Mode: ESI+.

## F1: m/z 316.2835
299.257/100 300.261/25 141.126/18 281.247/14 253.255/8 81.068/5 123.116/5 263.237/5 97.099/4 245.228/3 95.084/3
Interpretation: C18H38NO3+; most likely C18H34O3 as [M+NH4]+. No structure assigned. RT 6.7 min.
Chance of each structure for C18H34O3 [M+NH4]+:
- 10-Oxooctadecanoic acid, CCCCCCCCC(=O)CCCCCCCCC(=O)O (28%)
- FA 18:1+1O, CCCCCCCCC1OC1CCCCCCCC(=O)O (5%)
- none of these (67%)

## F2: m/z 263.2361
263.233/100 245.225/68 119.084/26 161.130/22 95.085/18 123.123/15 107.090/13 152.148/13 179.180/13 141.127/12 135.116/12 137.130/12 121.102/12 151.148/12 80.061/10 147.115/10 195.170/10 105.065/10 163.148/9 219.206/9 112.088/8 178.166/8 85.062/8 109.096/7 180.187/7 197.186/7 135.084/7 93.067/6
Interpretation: Composition C18H31O+; not identified further. RT 6.7 min.

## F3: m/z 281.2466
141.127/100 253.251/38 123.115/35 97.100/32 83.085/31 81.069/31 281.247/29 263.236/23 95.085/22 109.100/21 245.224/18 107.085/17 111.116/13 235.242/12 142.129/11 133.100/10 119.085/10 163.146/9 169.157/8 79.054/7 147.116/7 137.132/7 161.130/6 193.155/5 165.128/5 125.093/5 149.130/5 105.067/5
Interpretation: Fragments: 253.251 C17H33O+, 141.127 C9H17O+, 123.115 C9H15+, 97.100 C7H13+. Composition C18H33O2+; not identified further. RT 6.7 min.

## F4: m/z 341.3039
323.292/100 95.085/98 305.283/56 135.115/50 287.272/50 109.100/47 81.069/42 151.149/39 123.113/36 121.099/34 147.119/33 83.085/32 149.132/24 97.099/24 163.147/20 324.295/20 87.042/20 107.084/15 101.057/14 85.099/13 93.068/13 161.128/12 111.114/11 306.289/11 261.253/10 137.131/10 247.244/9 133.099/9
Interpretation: Assigned ions: 323.292 C21H39O2+, 305.283 C21H37O+, 95.085 C7H11+. C21H41O3+; most likely C21H40O3 as [M+H]+. No structure assigned. RT 6.7 min.
Chance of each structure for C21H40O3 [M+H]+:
- henicosa-12,15-diene-1,2,4-triol, CCCCCC=CCC=CCCCCCCCC(O)CC(O)CO (27%)
- henicosa-12,15-diene-1,2,3-triol, CCCCCC=CCC=CCCCCCCCCC(O)C(O)CO (5%)
- none of these (68%)

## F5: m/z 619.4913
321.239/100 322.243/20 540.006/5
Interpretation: Composition C36H68NaO6+; not identified further. RT 6.7 min.

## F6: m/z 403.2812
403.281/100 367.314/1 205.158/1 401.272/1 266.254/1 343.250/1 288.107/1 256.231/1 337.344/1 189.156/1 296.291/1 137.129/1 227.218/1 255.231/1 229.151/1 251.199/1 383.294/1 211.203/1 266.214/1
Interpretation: No annotation. RT 7.3 min.

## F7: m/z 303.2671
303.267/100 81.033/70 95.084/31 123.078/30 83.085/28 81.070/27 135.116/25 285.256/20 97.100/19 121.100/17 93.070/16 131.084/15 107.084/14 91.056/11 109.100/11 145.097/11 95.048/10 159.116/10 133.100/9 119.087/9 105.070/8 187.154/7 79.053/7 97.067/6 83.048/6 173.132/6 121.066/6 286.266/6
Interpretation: Main product ions: 285.256 C21H33+, 135.116 C10H15+, 95.084 C7H11+, 83.085 C6H11+, 81.070 C6H9+, 81.033 C5H5O+. Composition C21H35O+; not identified further. RT 7.3 min.
Chance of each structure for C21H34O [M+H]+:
- 2-[(8Z,11Z)-heptadeca-8,11-dienyl]furan, CCCCCC=CCC=CCCCCCCCc1ccco1 (11%)
- none of these (89%)

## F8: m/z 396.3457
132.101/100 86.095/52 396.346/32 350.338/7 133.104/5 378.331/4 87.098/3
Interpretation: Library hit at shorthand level: FA 18:1 amide of leucine | C24H45NO3 | [M+H]+. The chain is known only by its carbons and double bonds. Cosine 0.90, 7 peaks. RT 7.7 min.

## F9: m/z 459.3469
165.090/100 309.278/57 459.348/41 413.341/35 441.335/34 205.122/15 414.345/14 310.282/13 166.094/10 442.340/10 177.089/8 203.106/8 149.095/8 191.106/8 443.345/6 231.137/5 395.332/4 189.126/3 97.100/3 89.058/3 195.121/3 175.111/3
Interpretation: Fragments: 413.341 C28H45O2+, 309.278 C20H37O2+, 165.090 C10H13O2+. Composition C29H47O4+; not identified further. RT 7.8 min.

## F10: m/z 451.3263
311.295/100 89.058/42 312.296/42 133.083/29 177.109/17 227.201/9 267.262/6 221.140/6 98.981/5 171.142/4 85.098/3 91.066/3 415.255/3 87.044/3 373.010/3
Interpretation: Unknown. RT 8.0 min.

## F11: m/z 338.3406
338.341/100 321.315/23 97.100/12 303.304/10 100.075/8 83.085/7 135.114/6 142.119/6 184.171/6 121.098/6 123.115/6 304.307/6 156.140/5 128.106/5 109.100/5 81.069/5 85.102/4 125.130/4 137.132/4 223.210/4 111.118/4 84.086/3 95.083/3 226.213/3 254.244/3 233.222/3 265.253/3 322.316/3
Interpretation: C22H44NO+; most likely C22H43NO as [M+H]+. No structure assigned. RT 8.4 min.

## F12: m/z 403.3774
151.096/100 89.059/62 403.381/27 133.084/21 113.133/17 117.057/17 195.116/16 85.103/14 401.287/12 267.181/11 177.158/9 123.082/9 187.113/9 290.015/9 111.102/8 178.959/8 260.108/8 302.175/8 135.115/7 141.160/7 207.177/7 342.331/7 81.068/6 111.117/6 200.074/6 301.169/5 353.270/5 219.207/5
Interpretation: C24H51O4+; most likely C24H50O4 as [M+H]+. No structure assigned. Class: Organooxygen compounds. RT 8.6 min.
Chance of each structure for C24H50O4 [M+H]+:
- 2-[2-(2-octadecoxyethoxy)ethoxy]ethanol, CCCCCCCCCCCCCCCCCCOCCOCCOCCO (43%)
- none of these (57%)

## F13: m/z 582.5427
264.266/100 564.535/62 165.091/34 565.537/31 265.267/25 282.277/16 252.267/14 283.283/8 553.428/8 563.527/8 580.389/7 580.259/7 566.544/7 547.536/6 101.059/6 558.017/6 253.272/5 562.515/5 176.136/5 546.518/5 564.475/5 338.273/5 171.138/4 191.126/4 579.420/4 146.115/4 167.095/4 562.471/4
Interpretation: C36H72NO4+; most likely C36H71NO4 as [M+H]+. No structure assigned. RT 8.9 min.

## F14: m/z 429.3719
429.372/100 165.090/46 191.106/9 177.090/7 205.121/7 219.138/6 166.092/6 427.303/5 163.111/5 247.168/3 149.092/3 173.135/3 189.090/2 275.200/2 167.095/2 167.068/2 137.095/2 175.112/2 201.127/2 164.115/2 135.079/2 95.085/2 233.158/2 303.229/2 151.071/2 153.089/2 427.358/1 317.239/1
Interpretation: Composition C29H49O2+; not identified further. RT 9.1 min.
Chance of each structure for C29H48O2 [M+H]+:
- Cc1c(C)c2c(c(C)c1O)CCC(C)(C=CCC(C)CCCC(C)CCCC(C)C)O2 (26%)
- none of these (74%)

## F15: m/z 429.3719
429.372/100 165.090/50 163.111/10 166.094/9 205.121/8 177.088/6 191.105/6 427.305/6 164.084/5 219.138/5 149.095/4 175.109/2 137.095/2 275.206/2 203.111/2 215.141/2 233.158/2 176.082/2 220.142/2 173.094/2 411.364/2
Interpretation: Composition C29H49O2+; not identified further. RT 9.7 min.
Chance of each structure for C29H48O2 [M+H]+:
- Cc1c(C)c2c(c(C)c1O)CCC(C)(C=CCC(C)CCCC(C)CCCC(C)C)O2 (26%)
- none of these (74%)

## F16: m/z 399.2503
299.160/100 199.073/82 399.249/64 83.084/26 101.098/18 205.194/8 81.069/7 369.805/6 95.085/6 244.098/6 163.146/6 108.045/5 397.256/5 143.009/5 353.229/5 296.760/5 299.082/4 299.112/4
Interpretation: Fragment formulas: 299.160 C12H28O6P+, 143.009 C2H8O5P+, 83.084 C6H11+. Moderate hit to Tri(butoxyethyl)phosphate, C(COP(=O)(OCCOCCCC)OCCOCCCC)OCCCC; C18H39O7P as [M+H]+. The formula is firmer than the structure. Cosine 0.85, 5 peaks. RT 9.7 min.

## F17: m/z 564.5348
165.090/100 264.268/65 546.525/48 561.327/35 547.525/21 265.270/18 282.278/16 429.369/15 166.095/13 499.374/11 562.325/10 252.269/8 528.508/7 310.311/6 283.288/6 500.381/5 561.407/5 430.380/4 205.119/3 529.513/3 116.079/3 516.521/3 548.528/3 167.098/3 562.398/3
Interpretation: Main product ions: 264.268 C18H34N+, 165.090 C10H13O2+. Head-group and chain ions give ceramide: Cer 18:1;O2/18:1, C36H69NO3, [M+H]+. RT 10.0 min.

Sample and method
Organism or sample type: Homo sapiens
MS platform: maXis
Study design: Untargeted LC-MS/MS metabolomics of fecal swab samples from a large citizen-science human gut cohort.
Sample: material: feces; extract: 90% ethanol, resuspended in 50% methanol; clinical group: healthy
Data set: AmericanGut3K dataset
